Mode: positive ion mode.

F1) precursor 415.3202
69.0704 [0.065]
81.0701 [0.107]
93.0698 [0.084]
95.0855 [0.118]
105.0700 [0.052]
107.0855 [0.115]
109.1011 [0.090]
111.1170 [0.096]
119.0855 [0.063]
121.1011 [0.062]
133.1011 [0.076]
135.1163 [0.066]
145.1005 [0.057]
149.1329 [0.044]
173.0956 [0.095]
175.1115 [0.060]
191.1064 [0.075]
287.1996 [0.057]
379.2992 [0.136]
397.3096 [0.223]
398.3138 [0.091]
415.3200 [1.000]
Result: Likely formula C27H42O3 ([M+H]+, ion C27H43O3+). Likely class: Steroids and steroid derivatives. Elutes at 926 s.
Peak formulas, by exact mass: m/z 415.3200 precursor | m/z 397.3096 C27H41O2+ | m/z 379.2992 C27H39O+ | m/z 287.1996 C19H27O2+ | m/z 191.1064 C12H15O2+ | m/z 175.1115 C12H15O+ | m/z 173.0956 C12H13O+ | m/z 149.1329 C11H17+ | m/z 145.1005 C11H13+ | m/z 135.1163 C10H15+ | m/z 133.1011 C10H13+ | m/z 121.1011 C9H13+ | m/z 119.0855 C9H11+ | m/z 111.1170 C8H15+ | m/z 109.1011 C8H13+ | m/z 107.0855 C8H11+ | m/z 105.0700 C8H9+ | m/z 95.0855 C7H11+ | m/z 93.0698 C7H9+ | m/z 81.0701 C6H9+ | m/z 69.0704 C5H9+
Possible structures for C27H42O3 [M+H]+ (probability): CC(C)=CCCC(C)C1CCC2C1(C)CCC1C23C=CC2(CC(O)CCC12C)OO3: 0.41 | CC1=C(C=CC2=CCCC3(C)C2CCC3C(C)CCCC(C)(C)O)CC(O)CC1=O: 0.04 | CCC(C)C=CC(C)C1CCC2C1(C)CCC1C23C=CC2(CC(O)CCC12C)OO3: 0.03 | none of these: 0.52

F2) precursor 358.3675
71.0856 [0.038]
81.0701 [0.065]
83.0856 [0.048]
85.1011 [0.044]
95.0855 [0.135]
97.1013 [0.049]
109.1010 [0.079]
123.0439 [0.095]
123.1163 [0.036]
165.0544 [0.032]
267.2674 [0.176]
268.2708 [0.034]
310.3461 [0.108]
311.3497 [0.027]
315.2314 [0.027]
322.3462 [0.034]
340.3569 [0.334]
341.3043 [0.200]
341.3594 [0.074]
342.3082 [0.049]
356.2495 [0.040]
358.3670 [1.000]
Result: Ion formula C22H48NO2+; adduct and structure open. Elutes at 932 s.
Peak formulas, by exact mass: m/z 358.3670 precursor | m/z 340.3569 C22H46NO+ | m/z 322.3462 C22H44N+ | m/z 310.3461 C21H44N+ | m/z 123.1163 C9H15+ | m/z 109.1010 C8H13+ | m/z 97.1013 C7H13+ | m/z 95.0855 C7H11+ | m/z 85.1011 C6H13+ | m/z 83.0856 C6H11+ | m/z 81.0701 C6H9+ | m/z 71.0856 C5H11+
Possible structures (probability): Butyl stearate, CCCCCCCCCCCCCCCCCC(=O)OCCCC as [M+NH4]+: 0.10 | behenic-acid, CCCCCCCCCCCCCCCCCCCCCC(=O)O as [M+NH4]+: 0.05 | 2-amino-12,16-dimethylicosane-5,10-diol, CCCCC(C)CCCC(C)CC(O)CCCCC(O)CCC(C)N as [M+H]+: 0.03 | none of these: 0.82

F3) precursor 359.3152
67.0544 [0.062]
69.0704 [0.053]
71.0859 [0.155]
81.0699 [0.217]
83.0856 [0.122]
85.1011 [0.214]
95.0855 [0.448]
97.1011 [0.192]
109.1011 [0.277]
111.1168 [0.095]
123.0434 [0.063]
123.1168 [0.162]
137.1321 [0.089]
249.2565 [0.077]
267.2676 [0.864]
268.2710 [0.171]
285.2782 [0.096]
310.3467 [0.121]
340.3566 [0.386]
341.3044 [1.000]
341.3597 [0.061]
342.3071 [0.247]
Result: Level 3: C21H42O4 | [M+H]+ | MG 18:0 or isomer. Class: monoacylglycerol. Elutes at 937 s.
Peak formulas, by exact mass: m/z 341.3044 C21H41O3+ | m/z 285.2782 C18H37O2+ | m/z 267.2676 C18H35O+ | m/z 249.2565 C18H33+ | m/z 137.1321 C10H17+ | m/z 123.1168 C9H15+ | m/z 111.1168 C8H15+ | m/z 109.1011 C8H13+ | m/z 97.1011 C7H13+ | m/z 95.0855 C7H11+ | m/z 85.1011 C6H13+ | m/z 83.0856 C6H11+ | m/z 81.0699 C6H9+ | m/z 71.0859 C5H11+ | m/z 69.0704 C5H9+ | m/z 67.0544 C5H7+

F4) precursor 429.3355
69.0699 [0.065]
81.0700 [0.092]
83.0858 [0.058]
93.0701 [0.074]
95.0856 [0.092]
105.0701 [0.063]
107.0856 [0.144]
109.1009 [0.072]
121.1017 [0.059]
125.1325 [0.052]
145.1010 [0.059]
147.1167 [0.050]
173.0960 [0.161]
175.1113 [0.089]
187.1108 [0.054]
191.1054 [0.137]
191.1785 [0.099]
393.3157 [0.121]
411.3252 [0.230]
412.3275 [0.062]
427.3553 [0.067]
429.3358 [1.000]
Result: Ion formula C28H45O3+; adduct and structure open. Likely class: Steroids and steroid derivatives. Elutes at 962 s.
Peak formulas, by exact mass: m/z 429.3358 precursor | m/z 411.3252 C28H43O2+ | m/z 393.3157 C28H41O+ | m/z 191.1054 C12H15O2+ | m/z 187.1108 C13H15O+ | m/z 175.1113 C12H15O+ | m/z 173.0960 C12H13O+ | m/z 147.1167 C11H15+ | m/z 145.1010 C11H13+ | m/z 125.1325 C9H17+ | m/z 121.1017 C9H13+ | m/z 109.1009 C8H13+ | m/z 107.0856 C8H11+ | m/z 105.0701 C8H9+ | m/z 95.0856 C7H11+ | m/z 93.0701 C7H9+ | m/z 83.0858 C6H11+ | m/z 81.0700 C6H9+ | m/z 69.0699 C5H9+

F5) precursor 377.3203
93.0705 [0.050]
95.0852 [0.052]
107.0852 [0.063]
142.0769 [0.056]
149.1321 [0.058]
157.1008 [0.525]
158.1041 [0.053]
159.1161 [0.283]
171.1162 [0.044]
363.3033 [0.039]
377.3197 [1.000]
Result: Ion formula C28H41+; adduct and structure open. Elutes at 961 s.
Peak formulas, by exact mass: m/z 377.3197 precursor | m/z 363.3033 C27H39+ | m/z 171.1162 C13H15+ | m/z 159.1161 C12H15+ | m/z 157.1008 C12H13+ | m/z 149.1321 C11H17+ | m/z 142.0769 C11H10+• | m/z 107.0852 C8H11+ | m/z 95.0852 C7H11+ | m/z 93.0705 C7H9+

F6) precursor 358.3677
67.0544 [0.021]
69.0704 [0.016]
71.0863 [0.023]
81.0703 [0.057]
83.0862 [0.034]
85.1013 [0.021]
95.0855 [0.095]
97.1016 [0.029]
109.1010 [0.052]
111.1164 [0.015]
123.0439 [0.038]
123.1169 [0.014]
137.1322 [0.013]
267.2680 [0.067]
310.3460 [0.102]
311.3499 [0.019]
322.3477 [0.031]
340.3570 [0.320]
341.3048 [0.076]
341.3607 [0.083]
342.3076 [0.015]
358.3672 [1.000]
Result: Likely formula C22H47NO2 ([M+H]+, ion C22H48NO2+). Elutes at 945 s.
Peak formulas, by exact mass: m/z 358.3672 precursor | m/z 340.3570 C22H46NO+ | m/z 322.3477 C22H44N+ | m/z 310.3460 C21H44N+ | m/z 137.1322 C10H17+ | m/z 123.1169 C9H15+ | m/z 111.1164 C8H15+ | m/z 109.1010 C8H13+ | m/z 97.1016 C7H13+ | m/z 95.0855 C7H11+ | m/z 85.1013 C6H13+ | m/z 83.0862 C6H11+ | m/z 81.0703 C6H9+ | m/z 71.0863 C5H11+ | m/z 69.0704 C5H9+ | m/z 67.0544 C5H7+

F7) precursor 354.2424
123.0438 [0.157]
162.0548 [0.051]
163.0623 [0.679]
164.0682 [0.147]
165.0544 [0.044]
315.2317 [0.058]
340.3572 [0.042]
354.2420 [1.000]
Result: Likely formula C23H31NO2 ([M+H]+, ion C23H32NO2+). Likely class: Benzoxazoles. Elutes at 926 s.
Peak formulas, by exact mass: m/z 354.2420 precursor | m/z 315.2317 C21H31O2+ | m/z 163.0623 C9H9NO2+• | m/z 162.0548 C9H8NO2+ | m/z 123.0438 C7H7O2+
Possible structures for C23H31NO2 [M+H]+ (probability): CC1=CCCC2C1(C)CCC(C)C2(C)Cc1cc(O)cc2nc(C)oc12: 0.18 | CC1CCC2C(C)(C)CCCC23Oc2c(ccc4c2CNC4=O)CC13C: 0.04 | none of these: 0.78

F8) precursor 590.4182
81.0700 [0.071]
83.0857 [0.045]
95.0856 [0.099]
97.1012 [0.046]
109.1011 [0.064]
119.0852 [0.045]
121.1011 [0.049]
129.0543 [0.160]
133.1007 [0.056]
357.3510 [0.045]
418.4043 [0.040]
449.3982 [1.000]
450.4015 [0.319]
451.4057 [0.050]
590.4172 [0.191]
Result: Ion formula C31H61NO7P+; adduct and structure open. Likely class: Glycerophospholipids. Elutes at 955 s.
Peak formulas, by exact mass: m/z 590.4172 precursor | m/z 449.3982 C29H53O3+ | m/z 418.4043 C28H52NO+ | m/z 357.3510 C26H45+ | m/z 133.1007 C10H13+ | m/z 129.0543 C6H9O3+ | m/z 121.1011 C9H13+ | m/z 119.0852 C9H11+ | m/z 109.1011 C8H13+ | m/z 97.1012 C7H13+ | m/z 95.0856 C7H11+ | m/z 83.0857 C6H11+ | m/z 81.0700 C6H9+

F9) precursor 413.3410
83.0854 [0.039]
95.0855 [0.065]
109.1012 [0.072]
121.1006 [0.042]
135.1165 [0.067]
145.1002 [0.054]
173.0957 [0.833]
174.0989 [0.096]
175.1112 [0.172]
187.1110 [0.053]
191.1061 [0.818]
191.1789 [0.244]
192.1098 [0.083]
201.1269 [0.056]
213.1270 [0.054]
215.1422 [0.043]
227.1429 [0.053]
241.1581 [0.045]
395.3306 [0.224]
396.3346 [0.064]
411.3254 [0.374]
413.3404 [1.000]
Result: Likely formula C28H44O2 ([M+H]+, ion C28H45O2+). Likely class: Steroids and steroid derivatives. Elutes at 934 s.
Peak formulas, by exact mass: m/z 413.3404 precursor | m/z 395.3306 C28H43O+ | m/z 241.1581 C17H21O+ | m/z 227.1429 C16H19O+ | m/z 215.1422 C15H19O+ | m/z 213.1270 C15H17O+ | m/z 201.1269 C14H17O+ | m/z 191.1061 C12H15O2+ | m/z 187.1110 C13H15O+ | m/z 175.1112 C12H15O+ | m/z 173.0957 C12H13O+ | m/z 145.1002 C11H13+ | m/z 135.1165 C10H15+ | m/z 121.1006 C9H13+ | m/z 109.1012 C8H13+ | m/z 95.0855 C7H11+ | m/z 83.0854 C6H11+
Possible structures for C28H44O2 [M+H]+ (probability): CC(C)C(C)CCC(C)C1CCC2C3=C(CCC21C)C1(C)CCC(O)CC1=CC3=O (in silico): 0.20 | none of these: 0.80

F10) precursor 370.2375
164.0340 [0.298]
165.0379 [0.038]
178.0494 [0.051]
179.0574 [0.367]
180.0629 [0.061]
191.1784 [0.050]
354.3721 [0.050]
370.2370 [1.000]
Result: Likely formula C23H31NO3 ([M+H]+, ion C23H32NO3+). Likely class: Benzoxazoles. Elutes at 944 s.
Peak formulas, by exact mass: m/z 370.2370 precursor | m/z 179.0574 C9H9NO3+• | m/z 178.0494 C9H8NO3+ | m/z 164.0340 C8H6NO3+

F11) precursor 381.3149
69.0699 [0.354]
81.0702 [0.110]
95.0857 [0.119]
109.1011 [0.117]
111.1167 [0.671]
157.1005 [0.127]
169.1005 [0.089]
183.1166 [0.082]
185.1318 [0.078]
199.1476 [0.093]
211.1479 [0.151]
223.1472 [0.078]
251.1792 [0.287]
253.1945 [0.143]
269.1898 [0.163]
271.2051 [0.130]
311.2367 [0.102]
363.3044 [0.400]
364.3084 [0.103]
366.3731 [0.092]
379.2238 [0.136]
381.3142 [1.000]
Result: Ion formula C27H41O+; adduct and structure open. Likely class: Steroids and steroid derivatives. Elutes at 927 s.
Peak formulas, by exact mass: m/z 381.3142 precursor | m/z 363.3044 C27H39+ | m/z 311.2367 C22H31O+ | m/z 271.2051 C19H27O+ | m/z 269.1898 C19H25O+ | m/z 253.1945 C19H25+ | m/z 251.1792 C19H23+ | m/z 223.1472 C17H19+ | m/z 211.1479 C16H19+ | m/z 199.1476 C15H19+ | m/z 185.1318 C14H17+ | m/z 183.1166 C14H15+ | m/z 169.1005 C13H13+ | m/z 157.1005 C12H13+ | m/z 111.1167 C8H15+ | m/z 109.1011 C8H13+ | m/z 95.0857 C7H11+ | m/z 81.0702 C6H9+ | m/z 69.0699 C5H9+

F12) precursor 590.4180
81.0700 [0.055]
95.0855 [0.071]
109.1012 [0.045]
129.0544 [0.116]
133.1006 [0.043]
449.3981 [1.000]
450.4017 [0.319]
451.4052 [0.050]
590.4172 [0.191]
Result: Ion formula C31H61NO7P+; adduct and structure open. Likely class: Glycerophospholipids. Elutes at 959 s.
Peak formulas, by exact mass: m/z 590.4172 precursor | m/z 449.3981 C29H53O3+ | m/z 133.1006 C10H13+ | m/z 129.0544 C6H9O3+ | m/z 109.1012 C8H13+ | m/z 95.0855 C7H11+ | m/z 81.0700 C6H9+

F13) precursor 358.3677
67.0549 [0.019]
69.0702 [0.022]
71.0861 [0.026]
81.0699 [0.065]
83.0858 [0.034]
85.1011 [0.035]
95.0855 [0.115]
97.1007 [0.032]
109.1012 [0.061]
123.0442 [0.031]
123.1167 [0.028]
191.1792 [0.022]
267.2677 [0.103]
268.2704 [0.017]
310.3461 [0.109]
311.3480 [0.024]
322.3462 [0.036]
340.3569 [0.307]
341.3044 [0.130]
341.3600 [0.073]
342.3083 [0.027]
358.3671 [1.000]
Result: Likely formula C22H47NO2 ([M+H]+, ion C22H48NO2+). Elutes at 943 s.
Peak formulas, by exact mass: m/z 358.3671 precursor | m/z 340.3569 C22H46NO+ | m/z 322.3462 C22H44N+ | m/z 310.3461 C21H44N+ | m/z 123.1167 C9H15+ | m/z 109.1012 C8H13+ | m/z 97.1007 C7H13+ | m/z 95.0855 C7H11+ | m/z 85.1011 C6H13+ | m/z 83.0858 C6H11+ | m/z 81.0699 C6H9+ | m/z 71.0861 C5H11+ | m/z 69.0702 C5H9+ | m/z 67.0549 C5H7+

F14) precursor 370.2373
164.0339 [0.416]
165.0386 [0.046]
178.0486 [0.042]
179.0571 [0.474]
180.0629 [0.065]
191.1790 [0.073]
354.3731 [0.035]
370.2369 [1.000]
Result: Likely formula C23H31NO3 ([M+H]+, ion C23H32NO3+). Likely class: Benzoxazoles. Elutes at 942 s.
Peak formulas, by exact mass: m/z 370.2369 precursor | m/z 179.0571 C9H9NO3+• | m/z 178.0486 C9H8NO3+ | m/z 164.0339 C8H6NO3+

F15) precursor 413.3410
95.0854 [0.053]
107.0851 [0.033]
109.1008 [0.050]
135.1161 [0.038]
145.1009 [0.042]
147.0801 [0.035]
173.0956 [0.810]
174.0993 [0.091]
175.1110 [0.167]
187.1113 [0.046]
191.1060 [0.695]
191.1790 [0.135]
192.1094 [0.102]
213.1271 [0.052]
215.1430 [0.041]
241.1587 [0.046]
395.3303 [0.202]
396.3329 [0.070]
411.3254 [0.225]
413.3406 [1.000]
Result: Likely formula C28H44O2 ([M+H]+, ion C28H45O2+). Likely class: Steroids and steroid derivatives. Elutes at 937 s.
Peak formulas, by exact mass: m/z 413.3406 precursor | m/z 395.3303 C28H43O+ | m/z 241.1587 C17H21O+ | m/z 215.1430 C15H19O+ | m/z 213.1271 C15H17O+ | m/z 191.1060 C12H15O2+ | m/z 187.1113 C13H15O+ | m/z 175.1110 C12H15O+ | m/z 173.0956 C12H13O+ | m/z 147.0801 C10H11O+ | m/z 145.1009 C11H13+ | m/z 135.1161 C10H15+ | m/z 109.1008 C8H13+ | m/z 107.0851 C8H11+ | m/z 95.0854 C7H11+
Possible structures for C28H44O2 [M+H]+ (probability): CC(C)C(C)CCC(C)C1CCC2C3=C(CCC21C)C1(C)CCC(O)CC1=CC3=O (in silico): 0.20 | none of these: 0.80

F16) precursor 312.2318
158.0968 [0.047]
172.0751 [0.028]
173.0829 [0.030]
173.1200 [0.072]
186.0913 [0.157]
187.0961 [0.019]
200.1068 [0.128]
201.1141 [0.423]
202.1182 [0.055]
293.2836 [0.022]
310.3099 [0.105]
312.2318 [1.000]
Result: Likely formula C21H29NO ([M+H]+, ion C21H30NO+). Elutes at 950 s.
Peak formulas, by exact mass: m/z 312.2318 precursor | m/z 201.1141 C13H15NO+• | m/z 200.1068 C13H14NO+ | m/z 186.0913 C12H12NO+ | m/z 173.1200 C12H15N+• | m/z 172.0751 C11H10NO+ | m/z 158.0968 C11H12N+
Possible structures for C21H29NO [M+H]+ (probability): Seco-pseudopteroxazole, CC(C)=CCCC(C)C1CCC(C)c2c1cc(C)c1ncoc21: 0.10 | none of these: 0.90

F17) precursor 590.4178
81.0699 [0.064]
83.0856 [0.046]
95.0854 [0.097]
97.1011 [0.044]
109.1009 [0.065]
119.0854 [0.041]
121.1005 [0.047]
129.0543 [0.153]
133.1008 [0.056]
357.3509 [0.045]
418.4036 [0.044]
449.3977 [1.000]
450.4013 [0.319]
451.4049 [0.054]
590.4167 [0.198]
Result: Ion formula C31H61NO7P+; adduct and structure open. Likely class: Glycerophospholipids. Elutes at 957 s.
Peak formulas, by exact mass: m/z 590.4167 precursor | m/z 449.3977 C29H53O3+ | m/z 418.4036 C28H52NO+ | m/z 357.3509 C26H45+ | m/z 133.1008 C10H13+ | m/z 129.0543 C6H9O3+ | m/z 121.1005 C9H13+ | m/z 119.0854 C9H11+ | m/z 109.1009 C8H13+ | m/z 97.1011 C7H13+ | m/z 95.0854 C7H11+ | m/z 83.0856 C6H11+ | m/z 81.0699 C6H9+

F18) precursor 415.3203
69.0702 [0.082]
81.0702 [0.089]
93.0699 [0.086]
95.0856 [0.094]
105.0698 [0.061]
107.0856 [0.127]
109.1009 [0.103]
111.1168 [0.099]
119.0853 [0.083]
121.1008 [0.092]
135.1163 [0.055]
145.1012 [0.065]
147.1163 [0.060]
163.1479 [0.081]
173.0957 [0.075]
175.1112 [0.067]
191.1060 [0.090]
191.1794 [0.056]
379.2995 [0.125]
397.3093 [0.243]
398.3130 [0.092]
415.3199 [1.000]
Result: Likely formula C27H42O3 ([M+H]+, ion C27H43O3+). Likely class: Steroids and steroid derivatives. Elutes at 927 s.
Peak formulas, by exact mass: m/z 415.3199 precursor | m/z 397.3093 C27H41O2+ | m/z 379.2995 C27H39O+ | m/z 191.1060 C12H15O2+ | m/z 175.1112 C12H15O+ | m/z 173.0957 C12H13O+ | m/z 163.1479 C12H19+ | m/z 147.1163 C11H15+ | m/z 145.1012 C11H13+ | m/z 135.1163 C10H15+ | m/z 121.1008 C9H13+ | m/z 119.0853 C9H11+ | m/z 111.1168 C8H15+ | m/z 109.1009 C8H13+ | m/z 107.0856 C8H11+ | m/z 105.0698 C8H9+ | m/z 95.0856 C7H11+ | m/z 93.0699 C7H9+ | m/z 81.0702 C6H9+ | m/z 69.0702 C5H9+
Possible structures for C27H42O3 [M+H]+ (probability): CC(C)=CCCC(C)C1CCC2C1(C)CCC1C23C=CC2(CC(O)CCC12C)OO3: 0.41 | none of these: 0.59

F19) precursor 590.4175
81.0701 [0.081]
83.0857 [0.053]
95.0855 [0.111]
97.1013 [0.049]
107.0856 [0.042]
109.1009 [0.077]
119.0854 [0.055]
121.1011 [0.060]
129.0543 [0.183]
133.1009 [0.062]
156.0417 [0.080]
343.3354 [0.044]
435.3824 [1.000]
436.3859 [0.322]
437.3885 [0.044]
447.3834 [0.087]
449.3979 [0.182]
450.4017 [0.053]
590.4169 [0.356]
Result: Ion formula C31H61NO7P+; adduct and structure open. Likely class: Glycerophospholipids. Elutes at 925 s.
Peak formulas, by exact mass: m/z 590.4169 precursor | m/z 449.3979 C29H53O3+ | m/z 447.3834 C29H51O3+ | m/z 435.3824 C28H51O3+ | m/z 343.3354 C25H43+ | m/z 156.0417 C3H11NO4P+ | m/z 133.1009 C10H13+ | m/z 129.0543 C6H9O3+ | m/z 121.1011 C9H13+ | m/z 119.0854 C9H11+ | m/z 109.1009 C8H13+ | m/z 107.0856 C8H11+ | m/z 97.1013 C7H13+ | m/z 95.0855 C7H11+ | m/z 83.0857 C6H11+ | m/z 81.0701 C6H9+

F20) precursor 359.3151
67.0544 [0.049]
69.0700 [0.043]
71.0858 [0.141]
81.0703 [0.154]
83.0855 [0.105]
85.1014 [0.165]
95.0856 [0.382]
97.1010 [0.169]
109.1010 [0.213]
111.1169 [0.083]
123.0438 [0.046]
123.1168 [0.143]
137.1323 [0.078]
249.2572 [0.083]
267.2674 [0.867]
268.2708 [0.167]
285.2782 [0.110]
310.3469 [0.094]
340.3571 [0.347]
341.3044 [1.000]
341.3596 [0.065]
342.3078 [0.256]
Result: Level 3: C21H42O4 | [M+H]+ | MG 18:0 or isomer. Class: monoacylglycerol. Elutes at 933 s.
Peak formulas, by exact mass: m/z 341.3044 C21H41O3+ | m/z 285.2782 C18H37O2+ | m/z 267.2674 C18H35O+ | m/z 249.2572 C18H33+ | m/z 137.1323 C10H17+ | m/z 123.1168 C9H15+ | m/z 111.1169 C8H15+ | m/z 109.1010 C8H13+ | m/z 97.1010 C7H13+ | m/z 95.0856 C7H11+ | m/z 85.1014 C6H13+ | m/z 83.0855 C6H11+ | m/z 81.0703 C6H9+ | m/z 71.0858 C5H11+ | m/z 69.0700 C5H9+ | m/z 67.0544 C5H7+

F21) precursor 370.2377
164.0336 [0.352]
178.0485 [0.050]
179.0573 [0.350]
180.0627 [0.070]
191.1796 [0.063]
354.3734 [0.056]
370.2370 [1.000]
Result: Likely formula C23H31NO3 ([M+H]+, ion C23H32NO3+). Likely class: Benzoxazoles. Elutes at 946 s.
Peak formulas, by exact mass: m/z 370.2370 precursor | m/z 179.0573 C9H9NO3+• | m/z 178.0485 C9H8NO3+ | m/z 164.0336 C8H6NO3+

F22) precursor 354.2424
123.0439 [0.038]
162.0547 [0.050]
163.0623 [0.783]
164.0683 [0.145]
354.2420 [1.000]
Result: Likely formula C23H31NO2 ([M+H]+, ion C23H32NO2+). Likely class: Benzoxazoles. Elutes at 928 s.
Peak formulas, by exact mass: m/z 354.2420 precursor | m/z 163.0623 C9H9NO2+• | m/z 162.0547 C9H8NO2+ | m/z 123.0439 C7H7O2+
Possible structures for C23H31NO2 [M+H]+ (probability): CC1=CCCC2C1(C)CCC(C)C2(C)Cc1cc(O)cc2nc(C)oc12: 0.18 | CC1CCC2C(C)(C)CCCC23Oc2c(ccc4c2CNC4=O)CC13C: 0.04 | none of these: 0.78

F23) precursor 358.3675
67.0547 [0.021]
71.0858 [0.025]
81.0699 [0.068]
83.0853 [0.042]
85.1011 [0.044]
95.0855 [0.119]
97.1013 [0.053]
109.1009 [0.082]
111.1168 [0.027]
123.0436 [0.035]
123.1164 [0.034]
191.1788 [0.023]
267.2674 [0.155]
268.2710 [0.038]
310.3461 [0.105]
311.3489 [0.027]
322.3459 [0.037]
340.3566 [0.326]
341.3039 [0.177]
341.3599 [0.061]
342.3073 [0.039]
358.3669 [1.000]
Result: Ion formula C22H48NO2+; adduct and structure open. Elutes at 942 s.
Peak formulas, by exact mass: m/z 358.3669 precursor | m/z 340.3566 C22H46NO+ | m/z 322.3459 C22H44N+ | m/z 310.3461 C21H44N+ | m/z 123.1164 C9H15+ | m/z 111.1168 C8H15+ | m/z 109.1009 C8H13+ | m/z 97.1013 C7H13+ | m/z 95.0855 C7H11+ | m/z 85.1011 C6H13+ | m/z 83.0853 C6H11+ | m/z 81.0699 C6H9+ | m/z 71.0858 C5H11+ | m/z 67.0547 C5H7+
Possible structures for C22H44O2 [M+NH4]+ (probability): Butyl stearate, CCCCCCCCCCCCCCCCCC(=O)OCCCC: 0.07 | behenic-acid, CCCCCCCCCCCCCCCCCCCCCC(=O)O: 0.06 | none of these: 0.87

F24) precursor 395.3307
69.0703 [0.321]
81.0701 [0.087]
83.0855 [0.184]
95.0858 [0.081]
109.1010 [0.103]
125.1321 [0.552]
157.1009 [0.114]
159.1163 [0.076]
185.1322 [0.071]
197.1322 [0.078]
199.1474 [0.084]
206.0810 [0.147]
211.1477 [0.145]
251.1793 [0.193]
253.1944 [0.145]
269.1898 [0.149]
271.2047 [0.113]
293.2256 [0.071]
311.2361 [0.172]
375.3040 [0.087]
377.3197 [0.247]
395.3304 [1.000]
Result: Ion formula C28H43O+; adduct and structure open. Likely class: Steroids and steroid derivatives. Elutes at 963 s.
Peak formulas, by exact mass: m/z 395.3304 precursor | m/z 377.3197 C28H41+ | m/z 311.2361 C22H31O+ | m/z 293.2256 C22H29+ | m/z 271.2047 C19H27O+ | m/z 269.1898 C19H25O+ | m/z 253.1944 C19H25+ | m/z 251.1793 C19H23+ | m/z 211.1477 C16H19+ | m/z 199.1474 C15H19+ | m/z 197.1322 C15H17+ | m/z 185.1322 C14H17+ | m/z 159.1163 C12H15+ | m/z 157.1009 C12H13+ | m/z 125.1321 C9H17+ | m/z 109.1010 C8H13+ | m/z 95.0858 C7H11+ | m/z 83.0855 C6H11+ | m/z 81.0701 C6H9+ | m/z 69.0703 C5H9+
Possible structures for C28H42O [M+H]+ (probability): CC(C)C(C)C=CC(C)C1CC=C2C3=C(CCC21C)C1(C)CCC(O)CC1=CC3: 0.35 | none of these: 0.65

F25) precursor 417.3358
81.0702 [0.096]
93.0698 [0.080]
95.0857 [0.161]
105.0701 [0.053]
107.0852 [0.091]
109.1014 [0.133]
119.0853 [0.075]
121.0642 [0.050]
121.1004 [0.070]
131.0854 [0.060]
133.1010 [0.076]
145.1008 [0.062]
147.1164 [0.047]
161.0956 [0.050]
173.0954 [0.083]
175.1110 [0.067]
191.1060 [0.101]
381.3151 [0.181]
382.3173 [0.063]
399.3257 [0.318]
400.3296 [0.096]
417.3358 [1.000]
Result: Likely formula C27H44O3 ([M+H]+, ion C27H45O3+). Likely class: Steroids and steroid derivatives. Elutes at 961 s.
Peak formulas, by exact mass: m/z 417.3358 precursor | m/z 399.3257 C27H43O2+ | m/z 381.3151 C27H41O+ | m/z 191.1060 C12H15O2+ | m/z 175.1110 C12H15O+ | m/z 173.0954 C12H13O+ | m/z 161.0956 C11H13O+ | m/z 147.1164 C11H15+ | m/z 145.1008 C11H13+ | m/z 133.1010 C10H13+ | m/z 131.0854 C10H11+ | m/z 121.1004 C9H13+ | m/z 121.0642 C8H9O+ | m/z 119.0853 C9H11+ | m/z 109.1014 C8H13+ | m/z 107.0852 C8H11+ | m/z 105.0701 C8H9+ | m/z 95.0857 C7H11+ | m/z 93.0698 C7H9+ | m/z 81.0702 C6H9+
Possible structures for C27H44O3 [M+H]+ (probability): 3beta,26-dihydroxycholest-5-en-7-one, CC(CO)CCCC(C)C1CCC2C3C(=O)C=C4CC(O)CCC4(C)C3CCC12C: 0.12 | 7-keto-25-hydroxycholesterol, CC(CCCC(C)(C)O)C1CCC2C3C(=O)C=C4CC(O)CCC4(C)C3CCC12C: 0.04 | CC(CCC(C)(C)O)C1CCC2C3C(=O)C=C4CC(C)(O)CCC4(C)C3CCC12C: 0.03 | none of these: 0.81

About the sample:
Species: Smenospongia (sponge)
Extract: dichloromethane-methanol (1:1)
Method: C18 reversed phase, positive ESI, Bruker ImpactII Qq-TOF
Setting: Florida Keys
Material: frozen sponge tissue
Dataset: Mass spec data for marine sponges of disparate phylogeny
